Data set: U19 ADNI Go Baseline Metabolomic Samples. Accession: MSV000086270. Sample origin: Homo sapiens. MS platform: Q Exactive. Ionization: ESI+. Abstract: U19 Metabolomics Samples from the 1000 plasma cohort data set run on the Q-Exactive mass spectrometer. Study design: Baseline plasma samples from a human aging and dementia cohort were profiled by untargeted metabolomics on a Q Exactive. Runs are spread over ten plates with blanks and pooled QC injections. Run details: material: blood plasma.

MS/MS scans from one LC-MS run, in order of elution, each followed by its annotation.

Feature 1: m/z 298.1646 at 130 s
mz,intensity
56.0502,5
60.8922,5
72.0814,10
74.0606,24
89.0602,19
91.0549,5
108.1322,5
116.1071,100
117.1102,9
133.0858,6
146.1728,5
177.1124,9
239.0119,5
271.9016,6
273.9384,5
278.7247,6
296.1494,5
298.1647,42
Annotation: C15H24NO5+; most likely C15H23NO5 as [M+H]+. No structure assigned.
Ranked candidates for C15H23NO5 [M+H]+: 11% COc1cc(C=O)cc(OC)c1OCC(O)CNC(C)C (in silico); 3% COC(=O)c1ccc(OCC(O)CNC(C)C)c(OC)c1; 86% none of these
Assigned peaks: 298.1647 C15H24NO5+ (precursor); 177.1124 C8H17O4+; 133.0858 C6H13O3+; 116.1071 C6H14NO+; 91.0549 C7H7+; 89.0602 C4H9O2+; 74.0606 C3H8NO+; 72.0814 C4H10N+; 56.0502 C3H6N+

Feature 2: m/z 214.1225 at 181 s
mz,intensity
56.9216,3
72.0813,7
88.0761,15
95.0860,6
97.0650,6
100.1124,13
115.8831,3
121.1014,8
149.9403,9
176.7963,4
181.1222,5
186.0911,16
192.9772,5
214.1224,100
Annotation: Composition C14H16NO+; not identified further.
Assigned peaks: 214.1224 C14H16NO+ (precursor); 186.0911 C12H12NO+ (C2H4 lost); 121.1014 C9H13+ (C5H3NO lost); 97.0650 C6H9O+; 95.0860 C7H11+; 88.0761 C4H10NO+; 72.0813 C4H10N+

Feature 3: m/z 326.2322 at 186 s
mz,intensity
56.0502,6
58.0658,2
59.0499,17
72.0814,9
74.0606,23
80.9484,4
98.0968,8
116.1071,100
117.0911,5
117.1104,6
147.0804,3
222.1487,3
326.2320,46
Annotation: [M+H]+, C18H31NO4, CC(C)NCC(O)COc1ccc(COCCOC(C)C)cc1, Bisoprolol [level 2].
Assigned peaks: 326.2320 C18H32NO4+ (precursor); 222.1487 C13H20NO2+; 147.0804 C10H11O+; 116.1071 C6H14NO+; 98.0968 C6H12N+; 74.0606 C3H8NO+; 72.0814 C4H10N+; 58.0658 C3H8N+; 56.0502 C3H6N+

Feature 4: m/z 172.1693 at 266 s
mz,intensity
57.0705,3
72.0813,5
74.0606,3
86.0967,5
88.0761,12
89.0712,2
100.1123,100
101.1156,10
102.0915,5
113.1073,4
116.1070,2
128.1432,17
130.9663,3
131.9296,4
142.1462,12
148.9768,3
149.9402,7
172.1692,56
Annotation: C10H22NO+; most likely C10H21NO as [M+H]+. No structure assigned.
Assigned peaks: 172.1692 C10H22NO+ (precursor); 128.1432 C8H18N+ (C2H4O lost); 102.0915 C5H12NO+ (C5H10 lost); 100.1123 C6H14N+ (C4H8O lost); 88.0761 C4H10NO+ (C6H12 lost); 86.0967 C5H12N+ (C5H10O lost); 72.0813 C4H10N+

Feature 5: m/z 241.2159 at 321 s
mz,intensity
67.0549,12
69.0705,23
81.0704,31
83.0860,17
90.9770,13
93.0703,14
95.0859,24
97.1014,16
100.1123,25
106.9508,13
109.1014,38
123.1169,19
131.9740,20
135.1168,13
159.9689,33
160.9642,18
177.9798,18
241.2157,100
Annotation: C15H29O2+; most likely C15H28O2 as [M+H]+. No structure assigned.
Assigned peaks: 241.2157 C15H29O2+ (precursor); 123.1169 C9H15+; 109.1014 C8H13+; 97.1014 C7H13+; 95.0859 C7H11+; 93.0703 C7H9+; 83.0860 C6H11+; 81.0704 C6H9+; 69.0705 C5H9+; 67.0549 C5H7+

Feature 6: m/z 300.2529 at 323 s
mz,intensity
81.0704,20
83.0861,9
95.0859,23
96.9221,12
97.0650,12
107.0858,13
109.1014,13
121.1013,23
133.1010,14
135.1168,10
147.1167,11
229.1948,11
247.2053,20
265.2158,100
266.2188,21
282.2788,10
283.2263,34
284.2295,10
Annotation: C17H34NO3+; most likely C17H30O3 as [M+NH4]+. No structure assigned.
Assigned peaks: 283.2263 C17H31O3+ (NH3 lost); 265.2158 C17H29O2+ (H2O + NH3 lost); 247.2053 C17H27O+ (2 H2O + NH3 lost); 229.1948 C17H25+ (H9NO3 lost); 147.1167 C11H15+; 135.1168 C10H15+; 133.1010 C10H13+; 121.1013 C9H13+; 109.1014 C8H13+; 107.0858 C8H11+; 97.0650 C6H9O+; 95.0859 C7H11+; 83.0861 C6H11+; 81.0704 C6H9+

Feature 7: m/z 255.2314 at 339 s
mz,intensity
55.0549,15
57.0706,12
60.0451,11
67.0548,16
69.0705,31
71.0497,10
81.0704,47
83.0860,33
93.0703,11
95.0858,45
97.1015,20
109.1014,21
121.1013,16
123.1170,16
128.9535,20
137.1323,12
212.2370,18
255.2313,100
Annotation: Composition C16H31O2+; not identified further.
Assigned peaks: 255.2313 C16H31O2+ (precursor); 137.1323 C10H17+; 123.1170 C9H15+; 121.1013 C9H13+; 109.1014 C8H13+; 97.1015 C7H13+; 95.0858 C7H11+; 93.0703 C7H9+; 83.0860 C6H11+; 81.0704 C6H9+; 71.0497 C4H7O+; 69.0705 C5H9+; 67.0548 C5H7+; 57.0706 C4H9+; 55.0549 C4H7+

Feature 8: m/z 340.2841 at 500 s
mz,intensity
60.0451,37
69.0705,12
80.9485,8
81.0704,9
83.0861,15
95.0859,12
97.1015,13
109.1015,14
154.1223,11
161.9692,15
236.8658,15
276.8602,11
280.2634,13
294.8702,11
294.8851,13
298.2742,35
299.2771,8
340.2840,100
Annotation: Composition C20H38NO3+; not identified further.
Assigned peaks: 340.2840 C20H38NO3+ (precursor); 298.2742 C18H36NO2+ (C2H2O lost); 280.2634 C18H34NO+ (C2H4O2 lost); 154.1223 C9H16NO+; 109.1015 C8H13+; 97.1015 C7H13+; 95.0859 C7H11+; 83.0861 C6H11+; 81.0704 C6H9+; 69.0705 C5H9+; 60.0451 C2H6NO+
